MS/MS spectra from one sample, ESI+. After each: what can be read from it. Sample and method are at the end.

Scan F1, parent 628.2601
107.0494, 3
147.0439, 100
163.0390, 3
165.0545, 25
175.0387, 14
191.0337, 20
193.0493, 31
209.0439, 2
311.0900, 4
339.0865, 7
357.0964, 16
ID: Likely formula C29H38O14 ([M+NH4]+, ion C29H42NO14+). Likely class: Prenol lipids. It comes off at 5.4 min.
Annotated peaks: 339.0865: C19H15O6+; 193.0493: C10H9O4+; 191.0337: C10H7O4+; 175.0387: C10H7O3+; 165.0545: C9H9O3+; 147.0439: C9H7O2+

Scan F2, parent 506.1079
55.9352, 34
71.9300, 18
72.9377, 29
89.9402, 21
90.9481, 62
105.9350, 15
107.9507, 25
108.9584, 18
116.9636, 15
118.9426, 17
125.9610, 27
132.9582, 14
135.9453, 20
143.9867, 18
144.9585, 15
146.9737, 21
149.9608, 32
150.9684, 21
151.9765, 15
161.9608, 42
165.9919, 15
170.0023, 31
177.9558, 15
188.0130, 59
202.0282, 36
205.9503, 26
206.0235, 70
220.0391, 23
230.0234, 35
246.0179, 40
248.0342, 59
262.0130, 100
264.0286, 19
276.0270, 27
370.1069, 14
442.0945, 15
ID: Unknown. It comes off at 5.0 min.

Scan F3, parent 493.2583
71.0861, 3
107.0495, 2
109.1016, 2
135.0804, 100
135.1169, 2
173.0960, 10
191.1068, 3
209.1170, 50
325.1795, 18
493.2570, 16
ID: Likely formula C30H36O6 ([M+H]+, ion C30H37O6+). Likely class: Benzene and substituted derivatives. It comes off at 7.8 min.
Candidates for C30H36O6 [M+H]+, with the chance of each: C=C(C)c1ccc(OCC(O)COc2ccc(C(C)(C)c3ccc(OCC(O)CO)cc3)cc2)cc1 (in silico) (0.18); other (0.82)
Annotated peaks: 493.2570: C30H37O6+ precursor; 325.1795: C21H25O3+; 209.1170: C12H17O3+; 173.0960: C12H13O+; 135.0804: C9H11O+

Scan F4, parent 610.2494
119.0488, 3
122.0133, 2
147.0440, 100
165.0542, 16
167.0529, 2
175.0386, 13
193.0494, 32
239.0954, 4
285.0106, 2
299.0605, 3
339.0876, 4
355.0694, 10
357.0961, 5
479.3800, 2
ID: Likely formula C29H36O13 ([M+NH4]+, ion C29H40NO13+). Likely class: Prenol lipids. It comes off at 5.6 min.
Annotated peaks: 357.0961: C19H17O7+; 193.0494: C10H9O4+; 175.0386: C10H7O3+; 165.0542: C9H9O3+; 147.0440: C9H7O2+

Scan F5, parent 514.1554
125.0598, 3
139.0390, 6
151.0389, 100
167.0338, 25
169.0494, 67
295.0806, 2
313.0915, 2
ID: Likely formula C22H24O13 ([M+NH4]+, ion C22H28NO13+). Likely class: Tannins. It comes off at 4.1 min.
Candidates for C22H24O13 [M+NH4]+, with the chance of each: COc1cc(C(=O)Oc2cc(OC3OC(CO)C(O)C(O)C3O)cc(O)c2CC(=O)O)ccc1O (0.12); other (0.88)
Annotated peaks: 169.0494: C8H9O4+; 167.0338: C8H7O4+; 151.0389: C8H7O3+; 139.0390: C7H7O3+

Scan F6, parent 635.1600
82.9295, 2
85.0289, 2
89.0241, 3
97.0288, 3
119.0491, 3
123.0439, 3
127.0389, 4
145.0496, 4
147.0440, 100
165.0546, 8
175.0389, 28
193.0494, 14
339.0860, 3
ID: Formula C29H30O16 ([M+H]+), rings plus double bonds: 15. No structure assigned. It comes off at 4.5 min.
Annotated peaks: 193.0494: C10H9O4+; 175.0389: C10H7O3+; 165.0546: C9H9O3+; 147.0440: C9H7O2+; 127.0389: C6H7O3+

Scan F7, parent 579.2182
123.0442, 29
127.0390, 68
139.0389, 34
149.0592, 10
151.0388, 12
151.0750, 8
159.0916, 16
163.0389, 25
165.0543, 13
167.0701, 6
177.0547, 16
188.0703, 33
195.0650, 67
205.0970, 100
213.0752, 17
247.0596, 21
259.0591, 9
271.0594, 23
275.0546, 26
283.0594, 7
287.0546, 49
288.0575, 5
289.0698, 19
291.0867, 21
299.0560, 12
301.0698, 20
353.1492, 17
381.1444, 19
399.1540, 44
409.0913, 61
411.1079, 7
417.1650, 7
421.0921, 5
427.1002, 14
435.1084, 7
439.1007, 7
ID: Likely formula C27H34N2O12 ([M+H]+, ion C27H35N2O12+). It comes off at 4.4 min.
Annotated peaks: 439.1007: C18H19N2O11+; 435.1084: C24H19O8+; 427.1002: C17H19N2O11+; 417.1650: C21H25N2O7+; 399.1540: C18H25NO9+•; 381.1444: C21H21N2O5+; 353.1492: C20H21N2O4+; 299.0560: C16H11O6+; 291.0867: C15H15O6+; 287.0546: C15H11O6+; 275.0546: C14H11O6+; 247.0596: C13H11O5+; 213.0752: C10H13O5+; 205.0970: C11H13N2O2+; 195.0650: C10H11O4+; 188.0703: C11H10NO2+; 177.0547: C10H9O3+; 167.0701: C9H11O3+; 165.0543: C9H9O3+; 163.0389: C9H7O3+; 159.0916: C10H11N2+; 151.0750: C9H11O2+; 151.0388: C8H7O3+; 149.0592: C9H9O2+; 139.0389: C7H7O3+; 127.0390: C6H7O3+; 123.0442: C7H7O2+

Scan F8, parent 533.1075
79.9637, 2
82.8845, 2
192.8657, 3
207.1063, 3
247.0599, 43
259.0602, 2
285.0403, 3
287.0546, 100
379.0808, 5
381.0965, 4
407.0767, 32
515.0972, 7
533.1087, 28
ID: Best ion formula, uncertain: C28H21O11+. It comes off at 4.2 min.
Annotated peaks: 533.1087: C28H21O11+ precursor; 515.0972: C28H19O10+; 407.0767: C22H15O8+; 379.0808: C21H15O7+; 287.0546: C15H11O6+; 247.0599: C13H11O5+

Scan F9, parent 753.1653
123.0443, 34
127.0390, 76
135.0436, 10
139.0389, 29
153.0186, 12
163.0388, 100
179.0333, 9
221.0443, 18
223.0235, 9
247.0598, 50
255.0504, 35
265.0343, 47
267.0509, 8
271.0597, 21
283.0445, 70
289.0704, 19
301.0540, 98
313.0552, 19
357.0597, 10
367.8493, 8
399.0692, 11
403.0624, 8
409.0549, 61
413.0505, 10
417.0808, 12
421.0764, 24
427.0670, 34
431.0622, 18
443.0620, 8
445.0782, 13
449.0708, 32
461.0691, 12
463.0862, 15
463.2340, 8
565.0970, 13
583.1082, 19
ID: Likely formula C36H32O18 ([M+H]+, ion C36H33O18+). It comes off at 3.7 min.
Annotated peaks: 583.1082: C28H23O14+; 565.0970: C28H21O13+; 463.0862: C21H19O12+; 449.0708: C20H17O12+; 445.0782: C21H17O11+; 443.0620: C21H15O11+; 431.0622: C20H15O11+; 427.0670: C21H15O10+; 421.0764: C19H17O11+; 417.0808: C20H17O10+; 413.0505: C20H13O10+; 409.0549: C21H13O9+; 357.0597: C18H13O8+; 313.0552: C13H13O9+; 289.0704: C15H13O6+; 283.0445: C12H11O8+; 271.0597: C15H11O5+; 267.0509: C12H11O7+; 265.0343: C12H9O7+; 255.0504: C11H11O7+; 247.0598: C13H11O5+; 223.0235: C10H7O6+; 221.0443: C11H9O5+; 179.0333: C9H7O4+; 163.0388: C9H7O3+; 153.0186: C7H5O4+; 139.0389: C7H7O3+; 135.0436: C8H7O2+; 127.0390: C6H7O3+; 123.0443: C7H7O2+

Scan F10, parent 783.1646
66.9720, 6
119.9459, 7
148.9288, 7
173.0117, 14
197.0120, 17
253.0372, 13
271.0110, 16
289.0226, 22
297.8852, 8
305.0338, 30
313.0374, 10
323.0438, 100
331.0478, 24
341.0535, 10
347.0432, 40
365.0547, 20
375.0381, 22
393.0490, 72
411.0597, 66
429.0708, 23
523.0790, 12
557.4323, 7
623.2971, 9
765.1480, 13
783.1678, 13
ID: Not annotated. It comes off at 4.3 min.

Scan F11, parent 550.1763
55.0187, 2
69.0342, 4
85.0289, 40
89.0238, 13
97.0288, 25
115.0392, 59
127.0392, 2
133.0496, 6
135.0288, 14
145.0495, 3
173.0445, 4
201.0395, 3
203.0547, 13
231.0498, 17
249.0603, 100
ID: Best ion formula, uncertain: C22H32NO15+. It comes off at 4.0 min.
Annotated peaks: 249.0603: C9H13O8+; 231.0498: C9H11O7+; 203.0547: C8H11O6+; 173.0445: C7H9O5+; 135.0288: C4H7O5+; 133.0496: C5H9O4+; 115.0392: C5H7O3+; 97.0288: C5H5O2+; 89.0238: C3H5O3+; 85.0289: C4H5O2+

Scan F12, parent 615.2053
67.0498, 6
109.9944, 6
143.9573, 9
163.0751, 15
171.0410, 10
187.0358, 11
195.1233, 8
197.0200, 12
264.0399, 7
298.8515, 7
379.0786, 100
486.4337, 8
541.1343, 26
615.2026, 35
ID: Likely formula C29H36O13 ([M+Na]+, ion C29H36NaO13+). Likely class: Prenol lipids. It comes off at 5.8 min.
Annotated peaks: 615.2026: C29H36NaO13+ precursor; 541.1343: C25H26NaO12+; 379.0786: C19H16NaO7+; 195.1233: C8H19O5+; 171.0410: C9H8NaO2+; 163.0751: C10H11O2+

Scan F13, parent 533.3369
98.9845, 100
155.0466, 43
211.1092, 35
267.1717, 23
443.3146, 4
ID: Composition C24H55O8P2+; not identified further. Likely class: Organic phosphoric acids and derivatives. It comes off at 8.1 min.
Candidates for C12H27O4P [2M+H]+, with the chance of each: Tributyl phosphate, CCCCOP(=O)(OCCCC)OCCCC (0.30); Triisobutyl phosphate, CC(C)COP(=O)(OCC(C)C)OCC(C)C (0.09); other (0.61)
Annotated peaks: 267.1717: C12H28O4P+; 211.1092: C8H20O4P+; 155.0466: C4H12O4P+; 98.9845: H4O4P+

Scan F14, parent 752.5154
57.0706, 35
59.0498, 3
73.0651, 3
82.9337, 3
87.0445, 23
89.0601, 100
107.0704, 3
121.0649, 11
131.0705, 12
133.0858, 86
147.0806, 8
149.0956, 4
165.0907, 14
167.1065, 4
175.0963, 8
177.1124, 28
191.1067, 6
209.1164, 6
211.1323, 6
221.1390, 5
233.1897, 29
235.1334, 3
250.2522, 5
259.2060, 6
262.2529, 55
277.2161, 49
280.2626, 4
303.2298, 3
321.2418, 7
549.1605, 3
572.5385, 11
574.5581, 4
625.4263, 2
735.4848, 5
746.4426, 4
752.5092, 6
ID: Composition C38H74NO13+; not identified further. It comes off at 8.1 min.
Annotated peaks: 752.5092: C38H74NO13+ precursor; 321.2418: C20H33O3+; 277.2161: C18H29O2+; 262.2529: C18H32N+; 259.2060: C18H27O+; 233.1897: C16H25O+; 221.1390: C10H21O5+; 211.1323: C12H19O3+; 191.1067: C12H15O2+; 177.1124: C8H17O4+; 175.0963: C8H15O4+; 165.0907: C10H13O2+; 149.0956: C10H13O+; 147.0806: C10H11O+; 133.0858: C6H13O3+; 131.0705: C6H11O3+; 121.0649: C8H9O+; 89.0601: C4H9O2+; 87.0445: C4H7O2+; 57.0706: C4H9+

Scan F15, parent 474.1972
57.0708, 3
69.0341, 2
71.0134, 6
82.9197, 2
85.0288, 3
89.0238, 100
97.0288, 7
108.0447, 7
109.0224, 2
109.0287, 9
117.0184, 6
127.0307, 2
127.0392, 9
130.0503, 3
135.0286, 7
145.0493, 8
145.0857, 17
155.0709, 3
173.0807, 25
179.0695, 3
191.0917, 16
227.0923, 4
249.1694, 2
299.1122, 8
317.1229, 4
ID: Best ion formula, uncertain: C21H32NO11+. It comes off at 6.1 min.
Annotated peaks: 317.1229: C14H21O8+; 299.1122: C14H19O7+; 227.0923: C11H15O5+; 191.0917: C8H15O5+; 173.0807: C8H13O4+; 145.0857: C7H13O3+; 145.0493: C6H9O4+; 135.0286: C4H7O5+; 127.0392: C6H7O3+; 117.0184: C4H5O4+; 109.0287: C6H5O2+; 97.0288: C5H5O2+; 89.0238: C3H5O3+; 71.0134: C3H3O2+

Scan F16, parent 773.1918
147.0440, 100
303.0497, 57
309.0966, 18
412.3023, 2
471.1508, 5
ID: Likely formula C36H36O19 ([M+H]+, ion C36H37O19+). Likely class: Flavonoids. It comes off at 4.4 min.
Annotated peaks: 471.1508: C21H27O12+; 309.0966: C15H17O7+; 303.0497: C15H11O7+; 147.0440: C9H7O2+

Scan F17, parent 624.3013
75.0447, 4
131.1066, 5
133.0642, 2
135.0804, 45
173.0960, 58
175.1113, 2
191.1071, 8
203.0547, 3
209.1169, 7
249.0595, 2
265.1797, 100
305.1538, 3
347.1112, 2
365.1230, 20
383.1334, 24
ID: Composition C31H46NO12+; not identified further. Another ion of the same compound would help confirm this. It comes off at 7.4 min.
Annotated peaks: 383.1334: C18H23O9+; 365.1230: C18H21O8+; 265.1797: C16H25O3+; 209.1169: C12H17O3+; 191.1071: C12H15O2+; 173.0960: C12H13O+; 135.0804: C9H11O+; 131.1066: C7H15O2+; 75.0447: C3H7O2+

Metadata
Sample origin: Vaccinium macrocarpon
Instrument: Orbitrap Fusion
Study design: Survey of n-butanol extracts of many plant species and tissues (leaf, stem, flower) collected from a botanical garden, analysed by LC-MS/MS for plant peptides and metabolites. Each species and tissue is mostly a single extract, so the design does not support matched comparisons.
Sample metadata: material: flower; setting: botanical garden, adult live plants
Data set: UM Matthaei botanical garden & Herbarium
Keywords: Plant peptides
